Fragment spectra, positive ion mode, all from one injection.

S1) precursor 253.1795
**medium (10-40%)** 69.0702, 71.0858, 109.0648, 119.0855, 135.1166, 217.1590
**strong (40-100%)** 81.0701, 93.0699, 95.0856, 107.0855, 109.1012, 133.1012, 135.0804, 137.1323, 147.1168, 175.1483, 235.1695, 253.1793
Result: C15H25O3+; most likely C15H24O3 as [M+H]+. No structure assigned. Confidence 0.91. RT 3.9 min.
Peaks:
69.0702 C5H9+
71.0858 C5H11+
81.0701 C6H9+
93.0699 C7H9+
95.0856 C7H11+
107.0855 C8H11+
109.0648 C7H9O+
109.1012 C8H13+
119.0855 C9H11+
135.1166 C10H15+
137.1323 C10H17+
147.1168 C11H15+
175.1483 C13H19+ loss of C2H6O3
217.1590 C15H21O+ loss of 2 H2O
235.1695 C15H23O2+ loss of H2O
253.1793 C15H25O3+ (precursor)

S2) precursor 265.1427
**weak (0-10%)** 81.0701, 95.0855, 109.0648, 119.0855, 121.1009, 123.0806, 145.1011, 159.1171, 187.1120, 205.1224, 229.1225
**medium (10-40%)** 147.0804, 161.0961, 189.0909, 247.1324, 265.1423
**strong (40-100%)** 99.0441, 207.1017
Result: The ion is C15H21O4+. Confidence 1.00. RT 3.9 min.
Peaks:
81.0701 C6H9+
95.0855 C7H11+
99.0441 C5H7O2+
109.0648 C7H9O+
119.0855 C9H11+
145.1011 C11H13+
147.0804 C10H11O+
159.1171 C12H15+
161.0961 C11H13O+
187.1120 C13H15O+ loss of C2H6O3
189.0909 C12H13O2+ loss of C3H8O2
205.1224 C13H17O2+ loss of C2H4O2
207.1017 C12H15O3+ loss of C3H6O
229.1225 C15H17O2+ loss of 2 H2O
247.1324 C15H19O3+ loss of H2O
265.1423 C15H21O4+ (precursor)

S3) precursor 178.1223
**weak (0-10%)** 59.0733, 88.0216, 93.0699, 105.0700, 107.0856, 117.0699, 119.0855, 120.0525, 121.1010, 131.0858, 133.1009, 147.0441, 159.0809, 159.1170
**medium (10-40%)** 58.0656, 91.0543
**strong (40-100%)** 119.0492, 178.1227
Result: The ion is C11H16NO+. Confidence 1.00. RT 4.0 min.
Peaks:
58.0656 C3H8N+
91.0543 C7H7+ loss of C4H9NO
119.0492 C8H7O+ loss of C3H9N
178.1227 C11H16NO+ (precursor)
Possible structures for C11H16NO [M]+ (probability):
(3-formylphenyl)methyl-trimethylazanium, C[N+](C)(C)Cc1cccc(C=O)c1, p=31%
(2-formylphenyl)methyl-trimethylazanium, C[N+](C)(C)Cc1ccccc1C=O, p=27%
trimethyl(phenacyl)azanium, C[N+](C)(C)CC(=O)c1ccccc1, p=16%
(4-formylphenyl)methyl-trimethylazanium, C[N+](C)(C)Cc1ccc(C=O)cc1, p=4%
something else, p=22%

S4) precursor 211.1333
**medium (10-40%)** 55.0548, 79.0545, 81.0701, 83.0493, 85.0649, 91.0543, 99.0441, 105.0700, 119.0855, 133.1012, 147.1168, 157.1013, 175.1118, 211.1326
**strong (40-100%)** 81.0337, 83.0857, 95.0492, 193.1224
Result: The ion is C12H19O3+. Confidence 1.00. RT 4.0 min.
Peaks:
55.0548 C4H7+
79.0545 C6H7+
81.0337 C5H5O+
81.0701 C6H9+
83.0493 C5H7O+
83.0857 C6H11+
85.0649 C5H9O+
91.0543 C7H7+
95.0492 C6H7O+
99.0441 C5H7O2+
105.0700 C8H9+
119.0855 C9H11+ loss of C3H8O3
147.1168 C11H15+ loss of CH2O2 + H2O
157.1013 C12H13+ loss of 3 H2O
175.1118 C12H15O+ loss of 2 H2O
193.1224 C12H17O2+ loss of H2O
211.1326 C12H19O3+ (precursor)

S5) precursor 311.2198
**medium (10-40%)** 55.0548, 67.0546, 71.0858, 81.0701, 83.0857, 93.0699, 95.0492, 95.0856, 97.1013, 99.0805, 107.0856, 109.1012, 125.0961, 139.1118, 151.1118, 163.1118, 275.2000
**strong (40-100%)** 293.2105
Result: The ion is C18H31O4+. Confidence 1.00. RT 4.0 min.
Peaks:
55.0548 C4H7+
67.0546 C5H7+
71.0858 C5H11+
81.0701 C6H9+
83.0857 C6H11+
93.0699 C7H9+
95.0492 C6H7O+
95.0856 C7H11+
97.1013 C7H13+
99.0805 C6H11O+
107.0856 C8H11+
109.1012 C8H13+
139.1118 C9H15O+
151.1118 C10H15O+
163.1118 C11H15O+
275.2000 C18H27O2+ loss of 2 H2O
293.2105 C18H29O3+ loss of H2O

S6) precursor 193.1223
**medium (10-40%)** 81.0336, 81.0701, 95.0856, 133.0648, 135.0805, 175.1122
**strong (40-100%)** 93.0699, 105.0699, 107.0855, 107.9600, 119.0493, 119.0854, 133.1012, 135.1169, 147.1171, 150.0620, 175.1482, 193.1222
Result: The ion is C12H17O2+. Confidence 1.00. RT 4.1 min.
Peaks:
81.0336 C5H5O+
81.0701 C6H9+
93.0699 C7H9+
95.0856 C7H11+ loss of C5H6O2
105.0699 C8H9+ loss of C4H8O2
107.0855 C8H11+ loss of C4H6O2
119.0493 C8H7O+ loss of C4H10O
119.0854 C9H11+ loss of C3H6O2
133.0648 C9H9O+ loss of C3H8O
135.1169 C10H15+ loss of C2H2O2
147.1171 C11H15+ loss of CH2O2
175.1122 C12H15O+ loss of H2O
193.1222 C12H17O2+ (precursor)

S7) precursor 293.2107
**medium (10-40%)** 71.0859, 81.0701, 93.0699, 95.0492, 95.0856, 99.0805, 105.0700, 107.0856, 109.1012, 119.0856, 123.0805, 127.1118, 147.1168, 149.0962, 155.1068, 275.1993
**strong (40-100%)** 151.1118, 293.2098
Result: The ion is C18H29O3+. Confidence 1.00. RT 4.1 min.
Peaks:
71.0859 C5H11+
81.0701 C6H9+
93.0699 C7H9+
95.0492 C6H7O+
95.0856 C7H11+
99.0805 C6H11O+
105.0700 C8H9+
107.0856 C8H11+
109.1012 C8H13+
119.0856 C9H11+
127.1118 C8H15O+
147.1168 C11H15+
149.0962 C10H13O+
151.1118 C10H15O+
155.1068 C9H15O2+
275.1993 C18H27O2+ loss of H2O
293.2098 C18H29O3+ (precursor)

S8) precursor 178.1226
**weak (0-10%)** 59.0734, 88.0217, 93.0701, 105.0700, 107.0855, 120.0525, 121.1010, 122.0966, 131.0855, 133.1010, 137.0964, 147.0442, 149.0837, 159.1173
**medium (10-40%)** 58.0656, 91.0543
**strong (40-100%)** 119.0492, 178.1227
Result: The ion is C11H16NO+. Confidence 1.00. RT 4.2 min.
Peaks:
58.0656 C3H8N+
91.0543 C7H7+ loss of C4H9NO
119.0492 C8H7O+ loss of C3H9N
122.0966 C8H12N+ loss of C3H4O
178.1227 C11H16NO+ (precursor)
Possible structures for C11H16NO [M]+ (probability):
(3-formylphenyl)methyl-trimethylazanium, C[N+](C)(C)Cc1cccc(C=O)c1, p=30%
(2-formylphenyl)methyl-trimethylazanium, C[N+](C)(C)Cc1ccccc1C=O, p=27%
trimethyl(phenacyl)azanium, C[N+](C)(C)CC(=O)c1ccccc1, p=16%
(4-formylphenyl)methyl-trimethylazanium, C[N+](C)(C)Cc1ccc(C=O)cc1, p=4%
something else, p=23%

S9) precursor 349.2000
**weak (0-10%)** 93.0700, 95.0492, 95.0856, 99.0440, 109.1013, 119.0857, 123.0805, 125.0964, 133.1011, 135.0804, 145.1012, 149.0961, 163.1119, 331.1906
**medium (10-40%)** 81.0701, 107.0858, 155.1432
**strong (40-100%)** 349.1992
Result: The ion is C20H29O5+. Confidence 0.98. RT 4.2 min.
Peaks:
81.0701 C6H9+
93.0700 C7H9+
95.0492 C6H7O+
95.0856 C7H11+
99.0440 C5H7O2+
107.0858 C8H11+
109.1013 C8H13+
119.0857 C9H11+
145.1012 C11H13+
149.0961 C10H13O+
155.1432 C10H19O+
163.1119 C11H15O+
331.1906 C20H27O4+ loss of H2O
349.1992 C20H29O5+ (precursor)

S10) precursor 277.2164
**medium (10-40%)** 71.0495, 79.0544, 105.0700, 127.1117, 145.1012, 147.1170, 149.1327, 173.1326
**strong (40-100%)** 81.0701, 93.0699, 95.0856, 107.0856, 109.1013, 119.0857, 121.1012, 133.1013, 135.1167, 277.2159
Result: The ion is C18H29O2+. Confidence 1.00. RT 4.2 min.
Peaks:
71.0495 C4H7O+
79.0544 C6H7+
81.0701 C6H9+
93.0699 C7H9+
95.0856 C7H11+
105.0700 C8H9+
107.0856 C8H11+
109.1013 C8H13+
119.0857 C9H11+
127.1117 C8H15O+
135.1167 C10H15+
145.1012 C11H13+
147.1170 C11H15+
149.1327 C11H17+
173.1326 C13H17+
277.2159 C18H29O2+ (precursor)

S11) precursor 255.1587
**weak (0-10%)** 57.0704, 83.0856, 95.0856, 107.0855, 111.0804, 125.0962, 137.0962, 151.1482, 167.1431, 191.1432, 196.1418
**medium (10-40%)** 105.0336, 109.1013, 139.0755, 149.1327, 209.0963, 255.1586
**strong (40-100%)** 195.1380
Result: The ion is C14H23O4+. Confidence 0.99. RT 4.2 min.
Peaks:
57.0704 C4H9+
83.0856 C6H11+
95.0856 C7H11+
105.0336 C7H5O+
107.0855 C8H11+
109.1013 C8H13+
111.0804 C7H11O+
137.0962 C9H13O+
139.0755 C8H11O2+
149.1327 C11H17+
151.1482 C11H19+
167.1431 C11H19O+ loss of C3H4O3
191.1432 C13H19O+ loss of CH2O2 + H2O
195.1380 C12H19O2+ loss of C2H4O2
255.1586 C14H23O4+ (precursor)

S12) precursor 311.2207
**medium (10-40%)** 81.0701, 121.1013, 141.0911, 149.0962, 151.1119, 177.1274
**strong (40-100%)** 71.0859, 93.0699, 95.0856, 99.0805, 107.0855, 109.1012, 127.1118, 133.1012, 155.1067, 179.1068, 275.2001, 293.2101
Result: The ion is C18H31O4+. Confidence 1.00. RT 4.2 min.
Peaks:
71.0859 C5H11+
81.0701 C6H9+
93.0699 C7H9+
95.0856 C7H11+
99.0805 C6H11O+
107.0855 C8H11+
109.1012 C8H13+
127.1118 C8H15O+
141.0911 C8H13O2+
149.0962 C10H13O+
151.1119 C10H15O+
155.1067 C9H15O2+
177.1274 C12H17O+
179.1068 C11H15O2+
275.2001 C18H27O2+ loss of 2 H2O
293.2101 C18H29O3+ loss of H2O

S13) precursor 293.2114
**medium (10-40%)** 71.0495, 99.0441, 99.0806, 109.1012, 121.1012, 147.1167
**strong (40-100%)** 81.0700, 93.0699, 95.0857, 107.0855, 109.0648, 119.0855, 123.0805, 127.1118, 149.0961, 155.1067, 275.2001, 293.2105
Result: The ion is C18H29O3+. Confidence 1.00. RT 4.2 min.
Peaks:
71.0495 C4H7O+
81.0700 C6H9+
93.0699 C7H9+
95.0857 C7H11+
99.0441 C5H7O2+
99.0806 C6H11O+
107.0855 C8H11+
109.0648 C7H9O+
109.1012 C8H13+
119.0855 C9H11+
127.1118 C8H15O+
147.1167 C11H15+
149.0961 C10H13O+
155.1067 C9H15O2+
275.2001 C18H27O2+ loss of H2O
293.2105 C18H29O3+ (precursor)

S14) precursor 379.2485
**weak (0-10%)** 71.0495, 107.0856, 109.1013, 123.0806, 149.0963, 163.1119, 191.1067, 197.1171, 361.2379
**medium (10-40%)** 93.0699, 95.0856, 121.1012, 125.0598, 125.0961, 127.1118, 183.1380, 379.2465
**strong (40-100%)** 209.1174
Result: The ion is C22H35O5+. Confidence 1.00. RT 4.3 min.
Peaks:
71.0495 C4H7O+
93.0699 C7H9+
95.0856 C7H11+
107.0856 C8H11+
109.1013 C8H13+
125.0598 C7H9O2+
127.1118 C8H15O+
149.0963 C10H13O+
163.1119 C11H15O+
183.1380 C11H19O2+
191.1067 C12H15O2+
197.1171 C11H17O3+
209.1174 C12H17O3+
361.2379 C22H33O4+ loss of H2O
379.2465 C22H35O5+ (precursor)

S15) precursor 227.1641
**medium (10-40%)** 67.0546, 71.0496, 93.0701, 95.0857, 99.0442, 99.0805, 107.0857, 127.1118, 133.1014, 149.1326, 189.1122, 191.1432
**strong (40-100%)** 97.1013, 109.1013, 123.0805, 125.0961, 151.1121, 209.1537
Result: The ion is C13H23O3+. Confidence 1.00. RT 4.3 min.
Peaks:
67.0546 C5H7+
71.0496 C4H7O+
93.0701 C7H9+
95.0857 C7H11+
97.1013 C7H13+
99.0442 C5H7O2+
99.0805 C6H11O+
107.0857 C8H11+
109.1013 C8H13+
127.1118 C8H15O+
149.1326 C11H17+ loss of C2H6O3
151.1121 C10H15O+ loss of C3H8O2
191.1432 C13H19O+ loss of 2 H2O
209.1537 C13H21O2+ loss of H2O

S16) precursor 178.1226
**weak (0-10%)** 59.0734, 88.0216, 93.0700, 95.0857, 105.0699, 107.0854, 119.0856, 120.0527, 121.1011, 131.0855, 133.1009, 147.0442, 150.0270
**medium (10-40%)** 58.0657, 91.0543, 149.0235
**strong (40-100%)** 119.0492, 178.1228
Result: C11H16NO+; most likely C11H16NO as [M]+. No structure assigned. Confidence 0.90. RT 4.4 min.
Peaks:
58.0657 C3H8N+
91.0543 C7H7+ loss of C4H9NO
119.0492 C8H7O+ loss of C3H9N
178.1228 C11H16NO+ (precursor)
Possible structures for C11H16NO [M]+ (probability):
(2-formylphenyl)methyl-trimethylazanium, C[N+](C)(C)Cc1ccccc1C=O, p=30%
(3-formylphenyl)methyl-trimethylazanium, C[N+](C)(C)Cc1cccc(C=O)c1, p=25%
trimethyl(phenacyl)azanium, C[N+](C)(C)CC(=O)c1ccccc1, p=9%
something else, p=36%

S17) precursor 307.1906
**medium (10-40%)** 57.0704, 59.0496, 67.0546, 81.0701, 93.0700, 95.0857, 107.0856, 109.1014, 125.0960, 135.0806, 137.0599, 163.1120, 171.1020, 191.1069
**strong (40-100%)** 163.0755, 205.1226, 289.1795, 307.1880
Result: The ion is C18H27O4+. Confidence 1.00. RT 4.4 min.
Peaks:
57.0704 C4H9+
59.0496 C3H7O+
67.0546 C5H7+
81.0701 C6H9+
93.0700 C7H9+
95.0857 C7H11+
107.0856 C8H11+
109.1014 C8H13+
137.0599 C8H9O2+
163.0755 C10H11O2+
163.1120 C11H15O+
171.1020 C9H15O3+
191.1069 C12H15O2+
205.1226 C13H17O2+
289.1795 C18H25O3+ loss of H2O
307.1880 C18H27O4+ (precursor)

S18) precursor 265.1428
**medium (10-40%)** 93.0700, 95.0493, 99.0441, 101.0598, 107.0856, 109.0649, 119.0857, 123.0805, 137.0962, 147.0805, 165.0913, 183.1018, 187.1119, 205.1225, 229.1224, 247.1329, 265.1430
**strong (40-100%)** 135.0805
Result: The ion is C15H21O4+. Confidence 1.00. RT 4.4 min.
Peaks:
93.0700 C7H9+
95.0493 C6H7O+
99.0441 C5H7O2+
101.0598 C5H9O2+
107.0856 C8H11+
109.0649 C7H9O+
119.0857 C9H11+
137.0962 C9H13O+
147.0805 C10H11O+
165.0913 C10H13O2+
183.1018 C10H15O3+ loss of C5H6O
187.1119 C13H15O+ loss of C2H6O3
205.1225 C13H17O2+ loss of C2H4O2
229.1224 C15H17O2+ loss of 2 H2O
247.1329 C15H19O3+ loss of H2O
265.1430 C15H21O4+ (precursor)

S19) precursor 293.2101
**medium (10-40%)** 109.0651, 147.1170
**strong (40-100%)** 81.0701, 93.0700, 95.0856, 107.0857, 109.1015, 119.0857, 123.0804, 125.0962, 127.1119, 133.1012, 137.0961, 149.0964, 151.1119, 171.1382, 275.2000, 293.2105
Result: The ion is C18H29O3+. Confidence 1.00. RT 4.4 min.
Peaks:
81.0701 C6H9+
93.0700 C7H9+
95.0856 C7H11+
107.0857 C8H11+
109.0651 C7H9O+
109.1015 C8H13+
119.0857 C9H11+
127.1119 C8H15O+
137.0961 C9H13O+
147.1170 C11H15+
149.0964 C10H13O+
151.1119 C10H15O+
171.1382 C10H19O2+
275.2000 C18H27O2+ loss of H2O
293.2105 C18H29O3+ (precursor)

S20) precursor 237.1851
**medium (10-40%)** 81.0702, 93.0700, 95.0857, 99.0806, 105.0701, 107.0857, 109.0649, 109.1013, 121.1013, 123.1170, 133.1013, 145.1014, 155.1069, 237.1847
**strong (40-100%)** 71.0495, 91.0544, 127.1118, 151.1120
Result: The ion is C15H25O2+. Confidence 1.00. RT 4.5 min.
Peaks:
71.0495 C4H7O+
81.0702 C6H9+
91.0544 C7H7+
93.0700 C7H9+
95.0857 C7H11+
99.0806 C6H11O+
105.0701 C8H9+
107.0857 C8H11+
109.0649 C7H9O+
109.1013 C8H13+
123.1170 C9H15+
127.1118 C8H15O+
151.1120 C10H15O+ loss of C5H10O
155.1069 C9H15O2+ loss of C6H10
237.1847 C15H25O2+ (precursor)

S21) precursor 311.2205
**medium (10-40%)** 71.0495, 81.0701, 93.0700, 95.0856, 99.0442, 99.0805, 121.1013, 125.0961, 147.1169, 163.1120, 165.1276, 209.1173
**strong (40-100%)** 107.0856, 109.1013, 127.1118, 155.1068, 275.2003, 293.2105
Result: The ion is C18H31O4+. Confidence 1.00. RT 4.5 min.
Peaks:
71.0495 C4H7O+
81.0701 C6H9+
93.0700 C7H9+
95.0856 C7H11+
99.0442 C5H7O2+
99.0805 C6H11O+
107.0856 C8H11+
109.1013 C8H13+
127.1118 C8H15O+
147.1169 C11H15+
155.1068 C9H15O2+
163.1120 C11H15O+
165.1276 C11H17O+
209.1173 C12H17O3+
275.2003 C18H27O2+ loss of 2 H2O
293.2105 C18H29O3+ loss of H2O

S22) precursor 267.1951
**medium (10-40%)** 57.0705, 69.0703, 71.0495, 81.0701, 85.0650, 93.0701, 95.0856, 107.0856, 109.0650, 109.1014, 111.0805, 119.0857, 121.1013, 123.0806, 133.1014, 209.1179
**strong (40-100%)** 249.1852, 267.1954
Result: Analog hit: FA 18:2;O3 | [M+H-2H2O]+ | delta -26.0157 | -C2H2. Ion formula C16H27O3+. Treat the relationship as a lead only. RT 4.5 min.
Peaks:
57.0705 C4H9+
69.0703 C5H9+
71.0495 C4H7O+
81.0701 C6H9+
93.0701 C7H9+
95.0856 C7H11+
107.0856 C8H11+
109.0650 C7H9O+
109.1014 C8H13+
111.0805 C7H11O+
119.0857 C9H11+
249.1852 C16H25O2+ loss of H2O
267.1954 C16H27O3+ (precursor)

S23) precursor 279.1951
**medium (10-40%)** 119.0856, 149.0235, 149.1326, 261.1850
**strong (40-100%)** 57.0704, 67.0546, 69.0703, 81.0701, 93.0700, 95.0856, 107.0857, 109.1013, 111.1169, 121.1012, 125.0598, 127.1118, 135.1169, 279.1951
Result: The ion is C17H27O3+. Confidence 0.99. RT 4.6 min.
Peaks:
57.0704 C4H9+
67.0546 C5H7+
69.0703 C5H9+
81.0701 C6H9+
93.0700 C7H9+
95.0856 C7H11+
107.0857 C8H11+
109.1013 C8H13+
111.1169 C8H15+
119.0856 C9H11+
125.0598 C7H9O2+
127.1118 C8H15O+
135.1169 C10H15+
149.1326 C11H17+
261.1850 C17H25O2+ loss of H2O
279.1951 C17H27O3+ (precursor)

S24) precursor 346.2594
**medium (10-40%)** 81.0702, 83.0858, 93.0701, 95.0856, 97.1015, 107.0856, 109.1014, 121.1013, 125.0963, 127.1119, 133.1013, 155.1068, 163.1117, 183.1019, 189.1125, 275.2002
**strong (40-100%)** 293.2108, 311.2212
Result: C18H36NO5+; most likely C18H32O5 as [M+NH4]+. No structure assigned. Confidence 0.96. RT 4.6 min.
Peaks:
81.0702 C6H9+
83.0858 C6H11+
93.0701 C7H9+
95.0856 C7H11+
97.1015 C7H13+
107.0856 C8H11+
109.1014 C8H13+
127.1119 C8H15O+
155.1068 C9H15O2+
163.1117 C11H15O+
183.1019 C10H15O3+
189.1125 C9H17O4+
275.2002 C18H27O2+ loss of H9NO3
293.2108 C18H29O3+ loss of 2 H2O + NH3
311.2212 C18H31O4+ loss of H2O + NH3

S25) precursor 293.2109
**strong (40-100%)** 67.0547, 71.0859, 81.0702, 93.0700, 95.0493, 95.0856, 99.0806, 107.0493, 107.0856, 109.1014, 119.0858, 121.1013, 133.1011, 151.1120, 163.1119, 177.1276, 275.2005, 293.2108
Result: The ion is C18H29O3+. Confidence 1.00. RT 4.6 min.
Peaks:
67.0547 C5H7+
71.0859 C5H11+
81.0702 C6H9+
93.0700 C7H9+
95.0493 C6H7O+
95.0856 C7H11+
99.0806 C6H11O+
107.0493 C7H7O+
107.0856 C8H11+
109.1014 C8H13+
119.0858 C9H11+
151.1120 C10H15O+
163.1119 C11H15O+
177.1276 C12H17O+
275.2005 C18H27O2+ loss of H2O
293.2108 C18H29O3+ (precursor)

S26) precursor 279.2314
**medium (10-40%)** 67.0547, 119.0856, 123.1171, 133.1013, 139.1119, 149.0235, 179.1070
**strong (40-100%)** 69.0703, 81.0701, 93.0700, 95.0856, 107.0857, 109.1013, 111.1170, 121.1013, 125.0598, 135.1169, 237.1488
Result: The ion is C18H31O2+. Confidence 1.00. RT 4.6 min.
Peaks:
67.0547 C5H7+
69.0703 C5H9+
81.0701 C6H9+
93.0700 C7H9+
95.0856 C7H11+
107.0857 C8H11+
109.1013 C8H13+
111.1170 C8H15+
119.0856 C9H11+
123.1171 C9H15+
125.0598 C7H9O2+
135.1169 C10H15+
139.1119 C9H15O+
179.1070 C11H15O2+

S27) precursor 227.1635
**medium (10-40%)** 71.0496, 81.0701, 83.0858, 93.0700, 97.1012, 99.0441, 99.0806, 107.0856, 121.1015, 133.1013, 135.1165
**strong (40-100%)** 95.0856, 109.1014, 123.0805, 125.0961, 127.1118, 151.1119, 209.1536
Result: The ion is C13H23O3+. Confidence 1.00. RT 4.7 min.
Peaks:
71.0496 C4H7O+
81.0701 C6H9+
83.0858 C6H11+
93.0700 C7H9+
95.0856 C7H11+
97.1012 C7H13+
99.0441 C5H7O2+
99.0806 C6H11O+
107.0856 C8H11+
109.1014 C8H13+
127.1118 C8H15O+
135.1165 C10H15+ loss of C3H8O3
151.1119 C10H15O+ loss of C3H8O2
209.1536 C13H21O2+ loss of H2O

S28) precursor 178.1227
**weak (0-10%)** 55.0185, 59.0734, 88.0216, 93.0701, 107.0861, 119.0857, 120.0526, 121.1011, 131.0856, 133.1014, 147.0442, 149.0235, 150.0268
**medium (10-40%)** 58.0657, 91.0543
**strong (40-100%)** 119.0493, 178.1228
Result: The ion is C11H16NO+. Confidence 1.00. RT 4.7 min.
Peaks:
58.0657 C3H8N+
91.0543 C7H7+ loss of C4H9NO
119.0493 C8H7O+ loss of C3H9N
178.1228 C11H16NO+ (precursor)
Possible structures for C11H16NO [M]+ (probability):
(3-formylphenyl)methyl-trimethylazanium, C[N+](C)(C)Cc1cccc(C=O)c1, p=31%
(2-formylphenyl)methyl-trimethylazanium, C[N+](C)(C)Cc1ccccc1C=O, p=27%
trimethyl(phenacyl)azanium, C[N+](C)(C)CC(=O)c1ccccc1, p=16%
(4-formylphenyl)methyl-trimethylazanium, C[N+](C)(C)Cc1ccc(C=O)cc1, p=4%
something else, p=22%

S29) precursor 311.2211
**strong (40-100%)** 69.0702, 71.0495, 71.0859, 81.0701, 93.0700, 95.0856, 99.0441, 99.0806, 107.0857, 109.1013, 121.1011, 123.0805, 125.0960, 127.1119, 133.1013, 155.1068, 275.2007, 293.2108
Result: The ion is C18H31O4+. Confidence 1.00. RT 4.7 min.
Peaks:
69.0702 C5H9+
71.0495 C4H7O+
71.0859 C5H11+
81.0701 C6H9+
93.0700 C7H9+
95.0856 C7H11+
99.0441 C5H7O2+
99.0806 C6H11O+
107.0857 C8H11+
109.1013 C8H13+
127.1119 C8H15O+
155.1068 C9H15O2+
275.2007 C18H27O2+ loss of 2 H2O
293.2108 C18H29O3+ loss of H2O

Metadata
Organism or sample type: Homo sapiens
MS platform: Q Exactive
Preparation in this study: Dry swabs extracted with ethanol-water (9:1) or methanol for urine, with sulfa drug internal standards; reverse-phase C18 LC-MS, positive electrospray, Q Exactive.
Sample: clinical group: healthy; method: C18 positive ESI, Q Exactive; extract: ethanol-water (9:1); material: oral cavity
Project: Amerindians UrbanizationGradient
Tags: feces, urine, skin, urban
